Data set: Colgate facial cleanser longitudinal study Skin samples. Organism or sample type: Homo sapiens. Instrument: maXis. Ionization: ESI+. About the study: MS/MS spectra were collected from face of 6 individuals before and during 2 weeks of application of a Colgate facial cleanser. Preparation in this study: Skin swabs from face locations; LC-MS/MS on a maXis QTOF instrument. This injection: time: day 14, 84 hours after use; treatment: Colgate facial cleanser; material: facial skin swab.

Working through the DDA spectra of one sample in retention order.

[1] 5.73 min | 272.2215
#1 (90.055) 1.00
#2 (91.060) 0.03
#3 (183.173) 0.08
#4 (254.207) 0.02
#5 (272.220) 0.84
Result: Composition C15H30NO3+; not identified further. Likely class: Carboxylic acids and derivatives.
Fragment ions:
272.220 C15H30NO3+ precursor
183.173 C12H23O+
90.055 C3H8NO2+

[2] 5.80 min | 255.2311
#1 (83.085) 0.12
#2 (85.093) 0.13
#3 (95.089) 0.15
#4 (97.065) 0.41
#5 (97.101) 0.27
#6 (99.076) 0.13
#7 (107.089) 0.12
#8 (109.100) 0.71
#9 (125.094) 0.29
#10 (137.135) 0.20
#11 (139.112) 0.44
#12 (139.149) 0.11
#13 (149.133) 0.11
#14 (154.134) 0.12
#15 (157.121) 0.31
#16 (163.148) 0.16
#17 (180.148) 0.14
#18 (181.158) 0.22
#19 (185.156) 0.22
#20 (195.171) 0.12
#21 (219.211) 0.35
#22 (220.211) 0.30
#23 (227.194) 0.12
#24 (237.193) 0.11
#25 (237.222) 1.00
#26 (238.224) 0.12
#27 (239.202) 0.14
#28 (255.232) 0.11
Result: Composition C16H31O2+; not identified further.
Fragment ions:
255.232 C16H31O2+ precursor
239.202 C15H27O2+
237.222 C16H29O+
219.211 C16H27+
181.158 C12H21O+
139.149 C10H19+
139.112 C9H15O+
109.100 C8H13+
97.101 C7H13+
97.065 C6H9O+
83.085 C6H11+

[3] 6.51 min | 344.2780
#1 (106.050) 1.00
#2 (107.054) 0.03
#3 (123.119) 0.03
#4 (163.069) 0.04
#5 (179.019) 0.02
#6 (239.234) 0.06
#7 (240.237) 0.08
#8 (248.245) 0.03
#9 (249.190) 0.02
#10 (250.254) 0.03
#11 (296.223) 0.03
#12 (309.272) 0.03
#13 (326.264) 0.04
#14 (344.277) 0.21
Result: Composition C19H38NO4+; not identified further. Likely class: Carboxylic acids and derivatives.
Fragment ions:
344.277 C19H38NO4+ precursor
106.050 C3H8NO3+

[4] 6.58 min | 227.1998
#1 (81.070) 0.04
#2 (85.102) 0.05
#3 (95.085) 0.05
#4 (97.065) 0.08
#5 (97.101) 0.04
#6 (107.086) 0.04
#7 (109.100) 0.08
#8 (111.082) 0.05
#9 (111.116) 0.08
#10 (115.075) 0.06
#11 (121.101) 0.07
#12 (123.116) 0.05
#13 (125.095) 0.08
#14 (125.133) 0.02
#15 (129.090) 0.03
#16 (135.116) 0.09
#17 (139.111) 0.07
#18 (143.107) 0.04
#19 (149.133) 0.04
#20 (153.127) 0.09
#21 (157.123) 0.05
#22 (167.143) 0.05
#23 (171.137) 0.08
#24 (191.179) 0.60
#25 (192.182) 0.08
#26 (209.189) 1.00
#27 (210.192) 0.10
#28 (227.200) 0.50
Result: Composition C14H27O2+; not identified further. Likely class: Lactones.
Fragment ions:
227.200 C14H27O2+ precursor
209.189 C14H25O+
191.179 C14H23+
171.137 C10H19O2+
167.143 C11H19O+
157.123 C9H17O2+
153.127 C10H17O+
139.111 C9H15O+
125.095 C8H13O+
123.116 C9H15+
121.101 C9H13+
115.075 C6H11O2+
111.116 C8H15+
109.100 C8H13+
107.086 C8H11+
97.101 C7H13+
97.065 C6H9O+
95.085 C7H11+
85.102 C6H13+

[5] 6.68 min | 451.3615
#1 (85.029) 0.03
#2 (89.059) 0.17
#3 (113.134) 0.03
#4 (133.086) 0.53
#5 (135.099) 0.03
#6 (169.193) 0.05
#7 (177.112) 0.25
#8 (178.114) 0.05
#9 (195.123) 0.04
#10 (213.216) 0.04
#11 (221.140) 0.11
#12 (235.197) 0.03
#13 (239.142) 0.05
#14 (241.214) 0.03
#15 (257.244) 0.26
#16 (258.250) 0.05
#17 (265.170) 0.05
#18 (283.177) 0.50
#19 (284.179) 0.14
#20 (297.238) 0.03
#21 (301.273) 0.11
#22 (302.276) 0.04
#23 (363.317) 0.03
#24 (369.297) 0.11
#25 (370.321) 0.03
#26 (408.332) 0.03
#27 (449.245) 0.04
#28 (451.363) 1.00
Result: Ion C24H51O7+, likely [M+H]+ of C24H50O7; structure open. Likely class: Organooxygen compounds.
Ranked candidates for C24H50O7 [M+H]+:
46% Hexaethylene glycol monododecyl ether, CCCCCCCCCCCCOCCOCCOCCOCCOCCOCCO
54% not listed
Fragment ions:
451.363 C24H51O7+ precursor
369.297 C22H41O4+
301.273 C18H37O3+
283.177 C12H27O7+
241.214 C15H29O2+
195.123 C8H19O5+
85.029 C4H5O2+

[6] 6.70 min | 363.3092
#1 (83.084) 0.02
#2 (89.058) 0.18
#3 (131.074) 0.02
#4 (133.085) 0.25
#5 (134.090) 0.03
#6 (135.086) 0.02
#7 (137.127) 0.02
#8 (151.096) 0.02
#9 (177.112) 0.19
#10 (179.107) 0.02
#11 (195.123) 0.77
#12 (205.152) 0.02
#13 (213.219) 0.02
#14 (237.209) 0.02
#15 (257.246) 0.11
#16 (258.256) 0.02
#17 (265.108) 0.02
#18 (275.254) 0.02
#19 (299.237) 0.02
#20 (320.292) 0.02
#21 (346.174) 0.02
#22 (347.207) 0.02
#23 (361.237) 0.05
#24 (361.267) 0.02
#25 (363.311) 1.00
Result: C20H42O5, [M+H]+: 3,6,9,12-Tetraoxatetracosan-1-ol or an isomer (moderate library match). CCCCCCCCCCCCOCCOCCOCCOCCO Chain isomers are possible.
Fragment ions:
363.311 C20H43O5+ precursor
257.246 C16H33O2+
213.219 C14H29O+
195.123 C8H19O5+
151.096 C6H15O4+

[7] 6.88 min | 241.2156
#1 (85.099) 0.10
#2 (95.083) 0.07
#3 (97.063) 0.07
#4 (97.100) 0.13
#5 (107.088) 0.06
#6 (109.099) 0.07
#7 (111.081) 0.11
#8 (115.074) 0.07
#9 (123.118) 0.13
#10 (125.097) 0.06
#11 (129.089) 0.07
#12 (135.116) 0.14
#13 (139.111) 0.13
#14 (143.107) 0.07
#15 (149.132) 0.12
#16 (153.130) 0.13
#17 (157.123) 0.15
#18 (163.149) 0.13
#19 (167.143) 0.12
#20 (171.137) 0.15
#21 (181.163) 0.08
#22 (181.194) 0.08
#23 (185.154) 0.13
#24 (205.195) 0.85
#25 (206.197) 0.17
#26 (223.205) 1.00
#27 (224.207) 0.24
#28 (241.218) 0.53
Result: Ion C15H29O2+, likely [M+H]+ of C15H28O2; structure open.
Fragment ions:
241.218 C15H29O2+ precursor
223.205 C15H27O+
205.195 C15H25+
185.154 C11H21O2+
181.194 C13H25+
171.137 C10H19O2+
167.143 C11H19O+
163.149 C12H19+
157.123 C9H17O2+
143.107 C8H15O2+
139.111 C9H15O+
125.097 C8H13O+
123.118 C9H15+
115.074 C6H11O2+
111.081 C7H11O+
97.100 C7H13+

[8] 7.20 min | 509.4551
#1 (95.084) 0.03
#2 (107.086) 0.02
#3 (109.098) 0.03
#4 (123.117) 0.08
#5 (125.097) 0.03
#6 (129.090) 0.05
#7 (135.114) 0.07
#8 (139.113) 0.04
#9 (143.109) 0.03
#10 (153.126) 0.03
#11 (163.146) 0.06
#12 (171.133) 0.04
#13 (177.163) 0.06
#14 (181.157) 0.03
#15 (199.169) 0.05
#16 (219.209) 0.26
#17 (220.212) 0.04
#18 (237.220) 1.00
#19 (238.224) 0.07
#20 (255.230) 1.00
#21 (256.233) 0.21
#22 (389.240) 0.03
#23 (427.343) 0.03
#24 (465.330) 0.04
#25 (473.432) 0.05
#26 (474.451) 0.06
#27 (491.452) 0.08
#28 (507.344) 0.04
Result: Composition C32H61O4+; not identified further.
Fragment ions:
473.432 C32H57O2+
255.230 C16H31O2+
237.220 C16H29O+
219.209 C16H27+
199.169 C12H23O2+
177.163 C13H21+
129.090 C7H13O2+
123.117 C9H15+

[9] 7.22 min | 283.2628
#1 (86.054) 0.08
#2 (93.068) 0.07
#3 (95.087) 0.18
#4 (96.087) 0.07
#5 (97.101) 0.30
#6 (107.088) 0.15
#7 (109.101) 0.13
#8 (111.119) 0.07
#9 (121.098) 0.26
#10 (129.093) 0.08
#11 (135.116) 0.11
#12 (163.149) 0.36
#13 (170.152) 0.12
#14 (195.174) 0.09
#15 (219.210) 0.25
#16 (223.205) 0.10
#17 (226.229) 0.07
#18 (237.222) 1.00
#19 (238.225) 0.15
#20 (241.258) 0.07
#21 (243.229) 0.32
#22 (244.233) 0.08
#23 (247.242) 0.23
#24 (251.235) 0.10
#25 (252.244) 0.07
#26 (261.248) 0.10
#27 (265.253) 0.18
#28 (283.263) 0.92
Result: Composition C18H35O2+; not identified further.
Fragment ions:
283.263 C18H35O2+ precursor
265.253 C18H33O+
251.235 C17H31O+
247.242 C18H31+
237.222 C16H29O+
223.205 C15H27O+
219.210 C16H27+
195.174 C13H23O+
135.116 C10H15+
109.101 C8H13+
97.101 C7H13+
93.068 C7H9+

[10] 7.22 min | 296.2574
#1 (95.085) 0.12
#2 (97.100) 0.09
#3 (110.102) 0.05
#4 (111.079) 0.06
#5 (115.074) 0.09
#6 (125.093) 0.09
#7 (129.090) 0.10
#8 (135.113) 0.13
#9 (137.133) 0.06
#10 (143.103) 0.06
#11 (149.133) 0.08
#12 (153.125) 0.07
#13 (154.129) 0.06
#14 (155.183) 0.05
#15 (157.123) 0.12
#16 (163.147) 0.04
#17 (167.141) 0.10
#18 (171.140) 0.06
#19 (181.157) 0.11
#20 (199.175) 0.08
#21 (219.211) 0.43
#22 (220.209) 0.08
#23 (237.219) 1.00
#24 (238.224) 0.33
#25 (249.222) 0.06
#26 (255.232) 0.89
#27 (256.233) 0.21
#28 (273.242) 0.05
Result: Composition C18H34NO2+; not identified further. Another ion of the same compound would help confirm this.
Fragment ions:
255.232 C16H31O2+
249.222 C17H29O+
237.219 C16H29O+
219.211 C16H27+
163.147 C12H19+
149.133 C11H17+
137.133 C10H17+
129.090 C7H13O2+
115.074 C6H11O2+
97.100 C7H13+
95.085 C7H11+

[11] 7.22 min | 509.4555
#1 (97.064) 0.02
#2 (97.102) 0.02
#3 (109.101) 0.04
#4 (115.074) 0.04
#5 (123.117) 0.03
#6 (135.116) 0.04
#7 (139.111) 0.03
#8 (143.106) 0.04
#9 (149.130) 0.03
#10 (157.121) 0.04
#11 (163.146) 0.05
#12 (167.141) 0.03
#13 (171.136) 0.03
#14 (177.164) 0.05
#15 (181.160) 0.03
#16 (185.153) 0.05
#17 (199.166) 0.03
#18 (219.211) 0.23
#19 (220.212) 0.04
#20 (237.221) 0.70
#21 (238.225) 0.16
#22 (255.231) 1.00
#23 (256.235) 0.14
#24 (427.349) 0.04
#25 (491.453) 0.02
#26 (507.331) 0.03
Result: Composition C32H61O4+; not identified further.
Fragment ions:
255.231 C16H31O2+
237.221 C16H29O+
219.211 C16H27+
185.153 C11H21O2+
177.164 C13H21+
157.121 C9H17O2+

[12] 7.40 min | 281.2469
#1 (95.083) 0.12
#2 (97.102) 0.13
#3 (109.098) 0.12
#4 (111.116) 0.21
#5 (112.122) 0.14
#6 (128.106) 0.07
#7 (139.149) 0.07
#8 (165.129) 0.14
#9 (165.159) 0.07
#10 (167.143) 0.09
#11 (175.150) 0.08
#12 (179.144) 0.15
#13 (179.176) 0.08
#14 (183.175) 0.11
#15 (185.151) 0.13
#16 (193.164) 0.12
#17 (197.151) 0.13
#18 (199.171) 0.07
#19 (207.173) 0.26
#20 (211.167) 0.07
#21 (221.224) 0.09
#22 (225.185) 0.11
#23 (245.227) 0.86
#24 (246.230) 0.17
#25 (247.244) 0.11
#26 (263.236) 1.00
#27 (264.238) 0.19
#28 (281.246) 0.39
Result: Composition C18H33O2+; not identified further. Likely class: Fatty Acyls.
Fragment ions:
281.246 C18H33O2+ precursor
263.236 C18H31O+
245.227 C18H29+
225.185 C14H25O2+
207.173 C14H23O+
183.175 C12H23O+
179.144 C12H19O+
167.143 C11H19O+
139.149 C10H19+
111.116 C8H15+
97.102 C7H13+

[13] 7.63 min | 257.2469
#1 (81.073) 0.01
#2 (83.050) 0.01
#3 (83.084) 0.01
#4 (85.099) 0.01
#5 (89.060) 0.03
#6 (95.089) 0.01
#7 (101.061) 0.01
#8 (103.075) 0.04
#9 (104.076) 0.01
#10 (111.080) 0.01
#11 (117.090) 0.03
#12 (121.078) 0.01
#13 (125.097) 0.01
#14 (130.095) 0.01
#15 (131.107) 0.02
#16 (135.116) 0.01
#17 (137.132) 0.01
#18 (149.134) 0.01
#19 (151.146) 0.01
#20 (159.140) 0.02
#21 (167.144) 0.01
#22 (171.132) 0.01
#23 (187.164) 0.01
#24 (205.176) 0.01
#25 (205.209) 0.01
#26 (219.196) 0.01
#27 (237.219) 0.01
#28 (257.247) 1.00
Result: Composition C16H33O2+; not identified further. May be an in-source fragment.
Fragment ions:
257.247 C16H33O2+ precursor
137.132 C10H17+
135.116 C10H15+
131.107 C7H15O2+
125.097 C8H13O+
117.090 C6H13O2+
111.080 C7H11O+
103.075 C5H11O2+
101.061 C5H9O2+
83.050 C5H7O+

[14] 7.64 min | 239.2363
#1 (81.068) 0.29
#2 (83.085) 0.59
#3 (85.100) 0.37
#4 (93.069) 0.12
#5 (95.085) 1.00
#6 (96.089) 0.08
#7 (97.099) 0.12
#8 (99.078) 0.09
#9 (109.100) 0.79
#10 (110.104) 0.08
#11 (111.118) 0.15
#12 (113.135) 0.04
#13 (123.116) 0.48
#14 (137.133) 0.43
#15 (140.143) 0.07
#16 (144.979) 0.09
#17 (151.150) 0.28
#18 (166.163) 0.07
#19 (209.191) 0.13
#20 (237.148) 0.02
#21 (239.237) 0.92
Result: Composition C16H31O+; not identified further. Likely class: Fatty Acyls. May be an in-source fragment.
Fragment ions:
239.237 C16H31O+ precursor
209.191 C14H25O+
137.133 C10H17+
123.116 C9H15+
111.118 C8H15+
109.100 C8H13+
95.085 C7H11+
93.069 C7H9+
85.100 C6H13+
83.085 C6H11+

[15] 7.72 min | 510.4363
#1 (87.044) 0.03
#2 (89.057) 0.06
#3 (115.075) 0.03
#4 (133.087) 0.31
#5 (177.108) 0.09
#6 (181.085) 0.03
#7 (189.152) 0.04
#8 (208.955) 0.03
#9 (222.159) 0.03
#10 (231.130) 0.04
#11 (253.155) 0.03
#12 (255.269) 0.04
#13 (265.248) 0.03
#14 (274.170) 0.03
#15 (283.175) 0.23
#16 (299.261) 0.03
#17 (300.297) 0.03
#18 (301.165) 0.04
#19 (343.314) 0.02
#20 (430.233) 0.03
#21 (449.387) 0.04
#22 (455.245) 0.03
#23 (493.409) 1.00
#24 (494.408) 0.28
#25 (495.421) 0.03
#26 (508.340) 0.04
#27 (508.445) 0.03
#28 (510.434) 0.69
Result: Composition C27H60NO7+; not identified further. Likely class: Organooxygen compounds.
Fragment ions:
510.434 C27H60NO7+ precursor
494.408 C26H56NO7+
493.409 C27H57O7+
283.175 C12H27O7+
255.269 C17H35O+

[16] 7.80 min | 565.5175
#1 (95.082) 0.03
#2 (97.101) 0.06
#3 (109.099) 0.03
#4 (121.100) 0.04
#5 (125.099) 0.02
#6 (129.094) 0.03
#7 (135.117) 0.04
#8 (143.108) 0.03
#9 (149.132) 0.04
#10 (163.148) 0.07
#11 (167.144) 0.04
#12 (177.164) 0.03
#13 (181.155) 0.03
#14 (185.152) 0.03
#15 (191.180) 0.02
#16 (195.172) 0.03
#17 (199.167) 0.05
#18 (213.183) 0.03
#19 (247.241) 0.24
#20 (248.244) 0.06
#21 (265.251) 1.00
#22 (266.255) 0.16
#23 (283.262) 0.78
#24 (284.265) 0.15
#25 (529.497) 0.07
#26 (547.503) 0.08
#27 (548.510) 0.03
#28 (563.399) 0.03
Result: Composition C36H69O4+; not identified further. Likely class: Fatty Acyls.
Fragment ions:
529.497 C36H65O2+
283.262 C18H35O2+
265.251 C18H33O+
247.241 C18H31+
163.148 C12H19+
97.101 C7H13+

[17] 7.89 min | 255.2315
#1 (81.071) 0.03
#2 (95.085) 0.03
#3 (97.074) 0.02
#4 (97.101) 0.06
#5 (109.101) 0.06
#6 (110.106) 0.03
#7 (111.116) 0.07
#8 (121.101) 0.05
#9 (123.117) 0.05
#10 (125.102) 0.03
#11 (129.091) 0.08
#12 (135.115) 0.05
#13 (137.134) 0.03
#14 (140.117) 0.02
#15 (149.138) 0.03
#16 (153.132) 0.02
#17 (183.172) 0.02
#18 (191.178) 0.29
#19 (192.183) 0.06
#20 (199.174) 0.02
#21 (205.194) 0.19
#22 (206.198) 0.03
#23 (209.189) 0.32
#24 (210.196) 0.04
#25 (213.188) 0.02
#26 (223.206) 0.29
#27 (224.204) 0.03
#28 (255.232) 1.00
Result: Composition C16H31O2+; not identified further. Likely class: Fatty Acyls.
Fragment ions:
255.232 C16H31O2+ precursor
223.206 C15H27O+
209.189 C14H25O+
205.194 C15H25+
191.178 C14H23+
129.091 C7H13O2+
123.117 C9H15+
121.101 C9H13+
111.116 C8H15+
109.101 C8H13+
97.101 C7H13+
95.085 C7H11+

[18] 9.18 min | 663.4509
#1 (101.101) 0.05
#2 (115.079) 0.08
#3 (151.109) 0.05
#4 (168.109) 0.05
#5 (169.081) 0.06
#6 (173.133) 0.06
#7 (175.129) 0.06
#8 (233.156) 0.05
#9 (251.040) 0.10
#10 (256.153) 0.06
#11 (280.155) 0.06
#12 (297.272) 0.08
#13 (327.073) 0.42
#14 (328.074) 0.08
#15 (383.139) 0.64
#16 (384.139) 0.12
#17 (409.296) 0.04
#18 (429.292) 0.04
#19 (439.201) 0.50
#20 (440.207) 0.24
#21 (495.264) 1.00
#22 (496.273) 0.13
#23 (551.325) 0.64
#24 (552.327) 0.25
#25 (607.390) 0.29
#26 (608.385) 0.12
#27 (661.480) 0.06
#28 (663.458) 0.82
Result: Tentative: Tris(2,4-di-tert-butylphenyl)phosphate (C42H63O4P, [M+H]+), c1(OP(=O)(Oc2ccc(C(C)(C)C)cc2C(C)(C)C)Oc2ccc(C(C)(C)C)cc2C(C)(C)C)ccc(C(C)(C)C)cc1C(C)(C)C, or a close isomer. Belongs to Organic acids and derivatives > Organic phosphoric acids and derivatives.
Fragment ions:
663.458 C42H64O4P+ precursor
607.390 C38H56O4P+
551.325 C34H48O4P+
495.264 C30H40O4P+
439.201 C26H32O4P+
383.139 C22H24O4P+

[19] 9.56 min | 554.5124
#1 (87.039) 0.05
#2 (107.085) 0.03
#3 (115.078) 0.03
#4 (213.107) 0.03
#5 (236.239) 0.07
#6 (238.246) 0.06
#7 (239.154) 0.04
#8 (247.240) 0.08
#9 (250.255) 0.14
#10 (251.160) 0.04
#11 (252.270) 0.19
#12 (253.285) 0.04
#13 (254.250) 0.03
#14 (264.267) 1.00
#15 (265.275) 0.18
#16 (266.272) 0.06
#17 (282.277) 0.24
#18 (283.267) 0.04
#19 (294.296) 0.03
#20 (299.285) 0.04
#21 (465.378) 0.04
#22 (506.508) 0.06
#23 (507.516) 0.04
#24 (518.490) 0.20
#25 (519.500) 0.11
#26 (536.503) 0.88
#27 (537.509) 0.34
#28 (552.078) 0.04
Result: Ion C34H68NO4+, likely [M+H]+ of C34H67NO4; structure open.
Fragment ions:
536.503 C34H66NO3+
518.490 C34H64NO2+
282.277 C18H36NO+
264.267 C18H34N+
252.270 C17H34N+
247.240 C18H31+
236.239 C16H30N+

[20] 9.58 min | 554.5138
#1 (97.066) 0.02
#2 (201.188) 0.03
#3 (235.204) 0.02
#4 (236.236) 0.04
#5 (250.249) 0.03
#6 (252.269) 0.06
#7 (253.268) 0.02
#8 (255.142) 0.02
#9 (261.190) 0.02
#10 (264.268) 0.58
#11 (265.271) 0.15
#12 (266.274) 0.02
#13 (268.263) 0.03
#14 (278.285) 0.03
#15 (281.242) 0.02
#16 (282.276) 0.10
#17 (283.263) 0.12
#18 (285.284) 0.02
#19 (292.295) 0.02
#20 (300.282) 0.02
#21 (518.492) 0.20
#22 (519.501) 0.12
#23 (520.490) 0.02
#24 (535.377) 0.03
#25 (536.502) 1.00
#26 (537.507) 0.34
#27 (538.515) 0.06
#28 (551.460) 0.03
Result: Ion C34H68NO4+, likely [M+H]+ of C34H67NO4; structure open. Likely class: Organooxygen compounds.
Fragment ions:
536.502 C34H66NO3+
518.492 C34H64NO2+
283.263 C18H35O2+
264.268 C18H34N+
252.269 C17H34N+
236.236 C16H30N+
